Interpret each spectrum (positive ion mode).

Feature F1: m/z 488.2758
57.070 48 C4H9+
70.066 999 C4H8N+
74.097 213 C4H12N+
86.097 74 C5H12N+
91.055 24
101.023 27
114.077 25
119.085 44 C9H11+
229.155 263 C11H21N2O3+
232.134 25
-> The ion is C26H38N3O6+. It comes off at 5.0 min.

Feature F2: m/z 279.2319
67.055 731 C5H7+
79.055 365 C6H7+
81.070 898 C6H9+
93.070 999 C7H9+
95.086 650 C7H11+
107.086 996 C8H11+
121.101 786 C9H13+
133.065 347 C9H9O+
135.117 347 C10H15+
149.096 544 C10H13O+
-> The ion is C18H31O2+. It comes off at 5.1 min.

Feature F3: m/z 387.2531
81.070 126 C6H9+
95.050 999 C6H7O+
97.065 186 C6H9O+
109.065 181 C7H9O+
133.064 181 C9H9O+
137.060 151 C8H9O2+
139.075 277 C8H11O2+
147.080 174 C10H11O+
217.158 318 C15H21O+
257.190 130 C18H25O+
-> The ion is C24H35O4+. It comes off at 5.3 min.

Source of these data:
Listed for the study as a whole: Botrytis cinerea, Bacillus subtilis
Acquired on: Q Exactive HF
Study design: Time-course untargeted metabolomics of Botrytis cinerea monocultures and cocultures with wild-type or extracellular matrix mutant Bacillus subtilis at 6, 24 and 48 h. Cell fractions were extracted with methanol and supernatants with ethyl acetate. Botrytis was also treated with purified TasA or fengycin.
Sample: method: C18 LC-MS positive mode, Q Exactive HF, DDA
Project: Botrytis-Bacillus - Interaction
